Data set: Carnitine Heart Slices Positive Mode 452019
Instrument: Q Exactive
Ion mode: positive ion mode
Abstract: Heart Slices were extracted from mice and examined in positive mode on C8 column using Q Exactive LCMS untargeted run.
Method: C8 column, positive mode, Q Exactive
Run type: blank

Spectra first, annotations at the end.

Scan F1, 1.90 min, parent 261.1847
{"msms": {"55.0550": 1,"55.9352": 2,"57.0706": [42, "C4H9+"],"58.0740": 2,"81.0705": 2,"84.9602": 2,"95.0859": [2, "C7H11+"],"105.0336": [2, "C7H5O+"],"121.0649": [2, "C8H9O+"],"135.0802": [2, "C9H11O+"],"145.1010": [3, "C11H13+"],"149.1324": [2, "C11H17+"],"159.1163": [3, "C12H15+"],"163.1113": [3, "C11H15O+ (C6H10O lost)"],"169.1010": 2,"177.1271": [2, "C12H17O+ (C5H8O lost)"],"205.1222": [10, "C13H17O2+ (C4H8 lost)"],"219.1740": [3, "C15H23O+ (C2H2O lost)"],"237.9075": 1,"259.1690": 16,"261.1843": [100, "C17H25O2+ precursor"]}}
Scan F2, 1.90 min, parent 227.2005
{"msms": {"55.0550": [72, "C4H7+"],"55.9351": 39,"57.0343": [19, "C3H5O+"],"57.0706": [69, "C4H9+"],"67.0548": [72, "C5H7+"],"69.0705": [99, "C5H9+"],"71.0497": [35, "C4H7O+"],"71.0861": [35, "C5H11+"],"72.9377": 40,"79.0548": [37, "C6H7+"],"81.0704": [93, "C6H9+"],"83.0860": [57, "C6H11+"],"84.9601": 29,"85.0652": [27, "C5H9O+"],"85.1016": [21, "C6H13+"],"90.9481": 20,"91.0545": [21, "C7H7+"],"93.0702": [49, "C7H9+"],"95.0858": [100, "C7H11+"],"97.0651": [24, "C6H9O+"],"97.1014": [35, "C7H13+"],"107.0857": [27, "C8H11+"],"109.1014": [64, "C8H13+"],"113.9639": 66,"121.1012": [33, "C9H13+"],"135.1166": 32,"149.1323": [22, "C11H17+ (C3H10O2 lost)"],"184.9691": 24,"185.9276": 47,"187.9162": 22,"191.1793": [21, "C14H23+ (2 H2O lost)"],"203.9383": 35,"208.9436": 34,"209.1528": 20,"209.1895": [20, "C14H25O+ (H2O lost)"],"227.2000": [56, "C14H27O2+ precursor"]}}
Scan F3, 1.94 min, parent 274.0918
{"msms": {"55.0550": [15, "C4H7+"],"55.9351": 40,"56.9655": 14,"57.0706": [20, "C4H9+"],"60.0451": [25, "C2H6NO+"],"67.0549": [20, "C5H7+"],"69.0704": [16, "C5H9+"],"71.9298": 13,"72.9377": 41,"79.0547": [15, "C6H7+"],"81.0704": [24, "C6H9+"],"84.9601": 35,"90.9481": 19,"95.0495": [17, "C6H7O+"],"95.0858": [25, "C7H11+"],"105.0339": [21, "C7H5O+"],"109.1013": [15, "C8H13+"],"110.0605": [16, "C6H8NO+"],"112.0395": [16, "C5H6NO2+"],"113.9637": 20,"121.0285": [100, "C7H5O2+"],"151.0390": [14, "C8H7O3+"],"166.0497": [14, "C8H8NO3+"],"167.0341": [38, "C8H7O4+"],"179.0338": [18, "C9H7O4+ (C2H9NO3 lost)"],"180.8881": 27,"197.0450": [22, "C9H9O5+ (C2H7NO2 lost)"],"208.8829": 56,"226.8929": 32,"232.0811": [13, "C9H14NO6+ (C2H2O lost)"],"250.8773": 15,"251.8849": 13,"252.8724": 56,"256.8985": 54,"272.2665": 14,"274.0913": [45, "C11H16NO7+ precursor"]}}
Scan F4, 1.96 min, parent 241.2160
{"msms": {"55.0550": [67, "C4H7+"],"55.9351": 55,"57.0706": [76, "C4H9+"],"67.0549": [77, "C5H7+"],"69.0705": [83, "C5H9+"],"71.0498": [30, "C4H7O+"],"71.0862": [31, "C5H11+"],"72.9377": 33,"79.0548": [33, "C6H7+"],"81.0704": [100, "C6H9+"],"83.0860": [59, "C6H11+"],"84.9601": 22,"85.0653": [19, "C5H9O+"],"90.9481": 29,"93.0702": [51, "C7H9+"],"95.0859": [100, "C7H11+"],"97.0652": [25, "C6H9O+"],"97.1014": [27, "C7H13+"],"105.0337": 32,"107.0856": [34, "C8H11+"],"109.1015": [45, "C8H13+"],"111.0804": [17, "C7H11O+"],"113.9639": 29,"118.9425": 24,"121.1013": [38, "C9H13+"],"123.1170": [28, "C9H15+"],"135.1173": 24,"149.1321": 17,"177.9558": 30,"194.9438": 27,"205.1957": [16, "C15H25+ (2 H2O lost)"],"216.8910": 16,"217.0153": 19,"217.9598": 21,"223.1695": 16,"241.2159": [70, "C15H29O2+ precursor"]}}
Scan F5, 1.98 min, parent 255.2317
{"msms": {"55.0550": [67, "C4H7+"],"55.9352": 77,"57.0706": [92, "C4H9+"],"67.0549": [70, "C5H7+"],"69.0705": [100, "C5H9+"],"71.0498": [23, "C4H7O+"],"71.0861": [41, "C5H11+"],"72.9376": 30,"79.0547": [18, "C6H7+"],"81.0704": [98, "C6H9+"],"83.0860": [72, "C6H11+"],"84.9602": 56,"85.1017": [20, "C6H13+"],"90.9481": 17,"93.0703": [31, "C7H9+"],"95.0860": [91, "C7H11+"],"97.0652": [18, "C6H9O+"],"97.1016": [45, "C7H13+"],"107.0861": [22, "C8H11+"],"109.1014": [57, "C8H13+"],"111.1172": [15, "C8H15+"],"113.9640": 28,"121.1014": [24, "C9H13+"],"123.1170": [25, "C9H15+"],"135.1170": [21, "C10H15+"],"149.1324": 18,"183.9119": 49,"195.1378": 20,"203.8830": 20,"213.9225": 79,"219.2103": [20, "C16H27+ (2 H2O lost)"],"231.0313": 33,"231.9330": 20,"236.9386": 20,"237.2216": [16, "C16H29O+ (H2O lost)"],"255.2320": [37, "C16H31O2+ precursor"]}}
Scan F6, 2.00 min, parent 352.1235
{"msms": {"57.0705": [8, "C4H9+"],"60.0450": [26, "C2H6NO+"],"67.0549": [14, "C5H7+"],"68.0501": [7, "C4H6N+"],"72.0813": [43, "C4H10N+"],"81.0339": [15, "C5H5O+"],"81.0704": [13, "C6H9+"],"84.0447": [16, "C4H6NO+"],"84.9603": 8,"90.0917": [13, "C4H12NO+"],"95.0495": [12, "C6H7O+"],"95.0860": [13, "C7H11+"],"96.0447": [7, "C5H6NO+"],"97.0290": [6, "C5H5O2+"],"105.0340": [15, "C7H5O+"],"112.0397": [13, "C5H6NO2+"],"112.0505": 24,"121.0286": [61, "C7H5O2+"],"123.0441": [12, "C7H7O2+"],"136.0621": 23,"150.0551": [7, "C8H8NO2+"],"151.0390": [19, "C8H7O3+"],"152.0567": 21,"154.0495": [14, "C7H8NO3+"],"167.0338": [22, "C8H7O4+"],"178.0495": [12, "C9H8NO3+"],"179.0336": [23, "C9H7O4+"],"182.0452": [6, "C8H8NO4+"],"196.0603": 16,"197.0448": 20,"214.0700": 13,"232.0815": [12, "C9H14NO6+"],"274.0917": [100, "C11H16NO7+ (C2H6O3 lost)"],"275.0945": 13,"316.1012": 17,"334.1133": [26, "C13H20NO9+ (H2O lost)"]}}
Scan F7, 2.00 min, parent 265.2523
{"msms": {"55.0549": [38, "C4H7+"],"55.9351": 38,"57.0706": [100, "C4H9+"],"59.0499": [21, "C3H7O+"],"67.0548": [44, "C5H7+"],"69.0705": [58, "C5H9+"],"71.0862": [15, "C5H11+"],"72.9376": 17,"79.0547": [26, "C6H7+"],"81.0704": [73, "C6H9+"],"83.0860": [37, "C6H11+"],"84.9601": 35,"87.0443": 21,"91.0546": [17, "C7H7+"],"93.0702": [31, "C7H9+"],"95.0859": [70, "C7H11+"],"97.1016": [25, "C7H13+"],"101.0600": 14,"105.0337": 17,"105.0700": [15, "C8H9+"],"107.0858": [22, "C8H11+"],"109.1015": [42, "C8H13+"],"116.9663": 14,"121.1013": [29, "C9H13+"],"123.1169": [19, "C9H15+"],"135.1171": [29, "C10H15+"],"149.0963": 14,"149.1323": [17, "C11H17+"],"183.9123": 17,"209.1166": 24,"214.8956": 19,"237.9083": 24,"242.8902": 19,"247.2416": [27, "C18H31+ (H2O lost)"],"250.1560": 14,"265.2516": [49, "C18H33O+ precursor"]}}
Scan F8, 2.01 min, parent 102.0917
{"msms": {"55.0550": [27, "C4H7+ (CH5NO lost)"],"56.0503": [6, "C3H6N+ (C2H6O lost)"],"56.9655": 33,"57.0342": [5, "C3H5O+ (C2H7N lost)"],"57.0706": [28, "C4H9+ (CH3NO lost)"],"58.0658": [100, "C3H8N+ (C2H4O lost)"],"59.0498": [10, "C3H7O+ (C2H5N lost)"],"60.0451": [23, "C2H6NO+ (C3H6 lost)"],"60.9872": 4,"70.0132": 15,"74.0606": [7, "C3H8NO+ (C2H4 lost)"],"74.0970": 4,"78.9976": 4,"79.0184": 18,"83.0496": 7,"84.0812": [6, "C5H10N+ (H2O lost)"],"85.0289": 17,"85.0653": 4,"89.0023": 8,"97.0080": 3,"100.0760": 33,"102.0917": [71, "C5H12NO+ precursor"]}}
Scan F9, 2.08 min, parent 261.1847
{"msms": {"55.9351": 3,"57.0706": [44, "C4H9+"],"58.0740": 2,"69.0705": 1,"81.0704": 2,"84.9602": 3,"95.0857": 1,"105.0337": [3, "C7H5O+"],"121.0648": [3, "C8H9O+"],"135.0805": [2, "C9H11O+"],"145.1011": [3, "C11H13+"],"149.1326": 2,"159.1169": [3, "C12H15+"],"163.1112": [3, "C11H15O+ (C6H10O lost)"],"169.1015": 2,"177.1269": [2, "C12H17O+ (C5H8O lost)"],"205.1222": [11, "C13H17O2+ (C4H8 lost)"],"206.1259": 1,"219.1746": [3, "C15H23O+ (C2H2O lost)"],"219.8973": 2,"237.9078": 4,"239.9710": 2,"259.1689": 17,"261.1844": [100, "C17H25O2+ precursor"]}}
Scan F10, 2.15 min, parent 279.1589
{"msms": {"55.0550": [5, "C4H7+"],"55.9352": 18,"57.0706": [36, "C4H9+"],"59.0499": [6, "C3H7O+"],"67.0549": [7, "C5H7+"],"69.0705": [4, "C5H9+"],"71.0862": [4, "C5H11+"],"79.0548": [4, "C6H7+"],"81.0705": [10, "C6H9+"],"84.9601": 13,"87.0445": [7, "C4H7O2+"],"91.0547": [6, "C7H7+"],"93.0702": [6, "C7H9+"],"95.0860": [10, "C7H11+"],"105.0338": 4,"105.0700": [6, "C8H9+"],"107.0859": [6, "C8H11+"],"109.1015": [5, "C8H13+"],"121.0283": [4, "C7H5O2+"],"149.0233": [100, "C8H5O3+"],"150.0265": 9,"179.1063": [6, "C11H15O2+"],"182.9076": 7,"183.9123": 11,"185.9271": 4,"200.9184": 11,"213.9222": 20,"231.9335": 4,"235.1687": [11, "C15H23O2+ (CO2 lost)"],"236.9380": 9,"254.9098": 17,"255.8795": 4,"256.9079": 12,"272.9213": 4,"277.1797": 16,"279.1563": [4, "C16H23O4+ precursor"]}}
Scan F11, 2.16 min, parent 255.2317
{"msms": {"55.0550": [64, "C4H7+"],"55.9352": 61,"57.0706": [79, "C4H9+"],"67.0549": [63, "C5H7+"],"69.0704": [81, "C5H9+"],"71.0498": [25, "C4H7O+"],"71.0861": [36, "C5H11+"],"72.9376": 27,"79.0548": [24, "C6H7+"],"81.0704": [91, "C6H9+"],"83.0860": [67, "C6H11+"],"84.9601": 52,"89.0601": 15,"90.9481": 28,"93.0702": [31, "C7H9+"],"95.0859": [100, "C7H11+"],"97.0652": [17, "C6H9O+"],"97.1015": [44, "C7H13+"],"107.0858": [27, "C8H11+"],"109.1014": [49, "C8H13+"],"113.9639": 23,"121.1014": [25, "C9H13+"],"123.1166": [28, "C9H15+"],"132.9586": 21,"135.1168": [20, "C10H15+"],"149.1324": 19,"183.9119": 24,"195.1379": 21,"203.8820": 22,"213.9226": 36,"214.9238": 16,"219.2103": [14, "C16H27+ (2 H2O lost)"],"230.9091": 16,"231.0317": 22,"232.9290": 14,"255.2315": [39, "C16H31O2+ precursor"]}}
Scan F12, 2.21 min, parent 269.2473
{"msms": {"55.0550": [63, "C4H7+"],"55.9352": 47,"57.0706": [70, "C4H9+"],"67.0548": [70, "C5H7+"],"69.0704": [91, "C5H9+"],"71.0497": [24, "C4H7O+"],"71.0861": [37, "C5H11+"],"71.9299": 17,"72.9377": 29,"79.0548": [30, "C6H7+"],"81.0704": [99, "C6H9+"],"83.0860": [56, "C6H11+"],"84.9601": 28,"85.1016": [19, "C6H13+"],"90.9481": 32,"93.0703": [51, "C7H9+"],"95.0859": [100, "C7H11+"],"97.1017": [40, "C7H13+"],"107.0858": [31, "C8H11+"],"109.1014": [55, "C8H13+"],"111.1170": [18, "C8H15+"],"113.9640": 44,"121.1011": [33, "C9H13+"],"123.1171": [28, "C9H15+"],"132.9580": 20,"135.1167": [19, "C10H15+"],"136.0619": 22,"188.8960": 43,"216.8906": 87,"234.9010": 18,"244.8853": 77,"245.0475": 27,"245.8853": 19,"246.8819": 37,"251.2009": 27,"269.2479": [75, "C17H33O2+ precursor"]}}
Scan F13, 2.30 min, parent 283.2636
{"msms": {"55.0550": [68, "C4H7+"],"55.9352": 25,"57.0706": [100, "C4H9+"],"67.0549": [60, "C5H7+"],"69.0705": [95, "C5H9+"],"71.0861": [57, "C5H11+"],"72.9378": 23,"79.0548": [24, "C6H7+"],"81.0704": [73, "C6H9+"],"83.0860": [55, "C6H11+"],"85.0653": [16, "C5H9O+"],"85.1015": [35, "C6H13+"],"89.0601": 66,"93.0703": [50, "C7H9+"],"95.0859": [66, "C7H11+"],"97.0652": [30, "C6H9O+"],"97.1014": [47, "C7H13+"],"107.0862": [31, "C8H11+"],"109.1014": [39, "C8H13+"],"111.1173": [16, "C8H15+"],"113.9637": 22,"121.1012": [36, "C9H13+"],"123.1168": [20, "C9H15+"],"125.0961": [15, "C8H13O+"],"133.0861": 36,"134.0965": 16,"135.1171": [34, "C10H15+"],"149.1323": [21, "C11H17+"],"163.1476": 16,"164.9197": 32,"208.8836": 27,"241.8831": 19,"247.2421": [29, "C18H31+ (2 H2O lost)"],"259.8949": 16,"265.2514": 22,"283.2623": [24, "C18H35O2+ precursor"]}}
Scan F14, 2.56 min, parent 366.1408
{"msms": {"84.0449": 3,"96.0447": [15, "C5H6NO+"],"98.0603": [5, "C5H8NO+"],"126.0549": [12, "C6H8NO2+"],"138.0549": [100, "C7H8NO2+"],"139.0584": 6,"144.0654": [6, "C6H10NO3+"],"168.0653": [29, "C8H10NO3+"],"186.0760": [9, "C8H12NO4+"],"204.0865": [12, "C8H14NO5+"],"366.1386": [10, "C14H24NO10+ precursor"]}}
Scan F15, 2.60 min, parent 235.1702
{"msms": {"55.0550": [4, "C4H7+"],"57.0706": [43, "C4H9+"],"59.0498": [3, "C3H7O+"],"67.0548": [5, "C5H7+"],"69.0705": [3, "C5H9+"],"79.0547": [3, "C6H7+"],"81.0704": [8, "C6H9+"],"83.0862": 1,"91.0546": [2, "C7H7+"],"93.0702": [4, "C7H9+"],"95.0499": [2, "C6H7O+"],"95.0858": [7, "C7H11+"],"107.0857": [3, "C8H11+"],"109.1016": [3, "C8H13+"],"113.9639": 2,"119.0854": [2, "C9H11+"],"121.1013": [3, "C9H13+"],"123.0442": [4, "C7H7O2+"],"131.0856": 1,"135.0802": 1,"135.1161": [2, "C10H15+"],"170.9137": 4,"175.1484": [2, "C13H19+ (C2H4O2 lost)"],"179.1064": [25, "C11H15O2+ (C4H8 lost)"],"180.1102": 2,"188.9241": 1,"193.9300": 8,"201.9276": 2,"211.9412": 2,"217.1010": 3,"217.1955": 1,"235.1688": [100, "C15H23O2+ precursor"]}}
Scan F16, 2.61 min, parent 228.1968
{"msms": {"55.0550": [39, "C4H7+"],"57.0706": [17, "C4H9+"],"67.0548": [47, "C5H7+"],"69.0704": [32, "C5H9+"],"71.0497": [7, "C4H7O+"],"71.0862": [7, "C5H11+"],"79.0548": [11, "C6H7+"],"81.0704": [57, "C6H9+"],"83.0860": [40, "C6H11+"],"85.0652": [8, "C5H9O+"],"91.0545": [8, "C7H7+"],"93.0702": [16, "C7H9+"],"95.0859": [100, "C7H11+"],"96.0891": 6,"97.0652": [8, "C6H9O+"],"97.1015": [21, "C7H13+"],"105.0699": [5, "C8H9+"],"107.0858": [12, "C8H11+"],"109.1014": [46, "C8H13+"],"111.0808": [8, "C7H11O+"],"119.0858": [11, "C9H11+"],"121.1013": [10, "C9H13+"],"123.1168": [9, "C9H15+"],"133.1013": [11, "C10H13+ (C3H13NO2 lost)"],"135.1163": [9, "C10H15+ (C3H11NO2 lost)"],"137.0960": 5,"147.1165": [9, "C11H15+ (C2H11NO2 lost)"],"149.1326": [7, "C11H17+ (C2H9NO2 lost)"],"151.1481": [7, "C11H19+ (C2H7NO2 lost)"],"163.9399": 5,"175.1481": [35, "C13H19+ (2 H2O + NH3 lost)"],"193.1588": [22, "C13H21O+ (H2O + NH3 lost)"],"209.1529": 6,"211.1689": [8, "C13H23O2+ (NH3 lost)"],"226.1801": 6,"228.1959": [16, "C13H26NO2+ precursor"]}}
Scan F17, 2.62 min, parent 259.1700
{"msms": {"55.0550": [2, "C4H7+"],"57.0706": [13, "C4H9+"],"67.0549": [2, "C5H7+"],"69.0705": [3, "C5H9+"],"72.0814": 2,"81.0704": [3, "C6H9+"],"83.0864": [1, "C6H11+"],"88.0763": 1,"91.0546": [1, "C7H7+"],"93.0703": [2, "C7H9+"],"95.0859": [4, "C7H11+"],"105.0702": [1, "C8H9+"],"107.0858": [1, "C8H11+"],"109.1016": [2, "C8H13+"],"117.0703": [1, "C9H9+"],"119.0857": [1, "C9H11+"],"121.1015": [1, "C9H13+"],"135.0806": [1, "C9H11O+"],"135.1171": [1, "C10H15+"],"145.1012": [1, "C11H13+"],"149.1321": [1, "C11H17+"],"157.1013": [1, "C12H13+"],"159.1172": [1, "C12H15+"],"163.1116": [1, "C11H15O+ (C6H8O lost)"],"188.0829": [4, "C12H12O2+•"],"203.1066": [4, "C13H15O2+ (C4H8 lost)"],"204.1096": 1,"205.1219": [3, "C13H17O2+ (C4H6 lost)"],"223.1692": 1,"229.1217": [4, "C15H17O2+ (C2H6 lost)"],"239.1572": 1,"240.1953": 2,"243.1380": [3, "C16H19O2+ (CH4 lost)"],"244.1451": 7,"245.1497": 1,"259.1689": [100, "C17H23O2+ precursor"]}}
Scan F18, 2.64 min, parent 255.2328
{"msms": {"55.0550": [60, "C4H7+"],"57.0706": [74, "C4H9+"],"67.0548": [63, "C5H7+"],"69.0705": [60, "C5H9+"],"71.0497": [29, "C4H7O+"],"71.0862": [24, "C5H11+"],"79.0547": [20, "C6H7+"],"81.0704": [85, "C6H9+"],"82.0737": 8,"83.0496": [9, "C5H7O+"],"83.0860": [63, "C6H11+"],"85.0652": [16, "C5H9O+"],"85.1014": [17, "C6H13+"],"88.0762": 16,"91.0543": [15, "C7H7+"],"93.0702": [35, "C7H9+"],"95.0859": [100, "C7H11+"],"96.0890": 9,"97.0651": [14, "C6H9O+"],"97.1016": [33, "C7H13+"],"107.0859": [40, "C8H11+"],"109.1013": [58, "C8H13+"],"111.0808": [22, "C7H11O+"],"119.0856": [15, "C9H11+"],"121.1014": [28, "C9H13+"],"123.1171": [21, "C9H15+"],"133.1011": [8, "C10H13+"],"135.1167": [22, "C10H15+"],"149.1320": 14,"167.1427": [8, "C11H19O+ (C5H12O lost)"],"195.1383": 34,"211.1439": 8,"219.2096": 8,"237.1845": 26,"237.2208": [9, "C16H29O+ (H2O lost)"],"255.2324": [22, "C16H31O2+ precursor"]}}

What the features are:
F1 (261.1847): Likely formula C17H24O2 ([M+H]+, ion C17H25O2+).
F2 (227.2005): Composition C14H27O2+; not identified further.
F3 (274.0918): Composition C11H16NO7+; not identified further. May be an in-source fragment.
F4 (241.2160): Composition C15H29O2+; not identified further.
F5 (255.2317): Composition C16H31O2+; not identified further.
F6 (352.1235): Likely formula C13H21NO10 ([M+H]+, ion C13H22NO10+). Class: Organooxygen compounds.
Possible structures for C13H21NO10 [M+H]+ (probability): 0.10 N-Acetyl-9-O-acetylneuraminic acid, CC(=O)NC1C(O)CC(O)(C(=O)O)OC1C(O)C(O)COC(C)=O; 0.05 CC(=O)NC1C(OC(C)=O)CC(O)(C(=O)O)OC1C(O)C(O)CO; 0.05 7-O-Acetyl-N-acetylneuraminic acid, CC(=O)NC1C(O)CC(O)(C(=O)O)OC1C(OC(C)=O)C(O)CO; 0.03 CC(=O)N(C(C)=O)C1C(O)CC(O)(C(=O)O)OC1C(O)C(O)CO; 0.77 none of these
F7 (265.2523): Composition C18H33O+; not identified further. Class: Fatty Acyls.
F8 (102.0917): Composition C5H12NO+; not identified further.
F9 (261.1847): Likely formula C17H24O2 ([M+H]+, ion C17H25O2+).
F10 (279.1589): Composition C16H23O4+; not identified further.
Possible structures for C16H22O4 [M+H]+ (probability): 0.07 Diisobutyl phthalate, CC(C)COC(=O)c1ccccc1C(=O)OCC(C)C; 0.05 Dibutyl phthalate, CCCCOC(=O)c1ccccc1C(=O)OCCCC; 0.04 Octyl hydrogen phthalate, CCCCCCCCOC(=O)c1ccccc1C(=O)O; 0.84 none of these
F11 (255.2317): Composition C16H31O2+; not identified further.
F12 (269.2473): Composition C17H33O2+; not identified further.
F13 (283.2636): [M+H]+ of C18H34O2. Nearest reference: FA 18:1; the fit is partial.
F14 (366.1408): [M+H-H2O]+ of C14H25NO11: Gal.beta.1-4GlcNAc, CC(=O)NC1C(O)OC(CO)C(OC2OC(CO)C(O)C(O)C2O)C1O, or an isomer much like it. Class: Organooxygen compounds.
Possible structures for C14H25NO11 [M+H-H2O]+ (probability): 0.33 Gal.beta.1-4GlcNAc, CC(=O)NC1C(O)OC(CO)C(OC2OC(CO)C(O)C(O)C2O)C1O; 0.06 Glycan Lacto-N-biose, CC(=O)NC1C(O)OC(CO)C(O)C1OC1OC(CO)C(O)C(O)C1O; 0.61 none of these
F15 (235.1702): Likely formula C15H22O2 ([M+H]+, ion C15H23O2+).
Possible structures for C15H22O2 [M+H]+ (probability): 0.11 3,5-Ditert-butyl-4-hydroxybenzaldehyde, CC(C)(C)c1cc(C=O)cc(C(C)(C)C)c1O; 0.11 3,5-Di-tert-butylsalicylaldehyde, CC(C)(C)c1cc(C=O)c(O)c(C(C)(C)C)c1; 0.04 3,5-Di-tert-butylbenzoic acid, CC(C)(C)c1cc(C(=O)O)cc(C(C)(C)C)c1; 0.74 none of these
F16 (228.1968): Composition C13H26NO2+; not identified further.
F17 (259.1700): Composition C17H23O2+; not identified further.
F18 (255.2328): Composition C16H31O2+; not identified further.
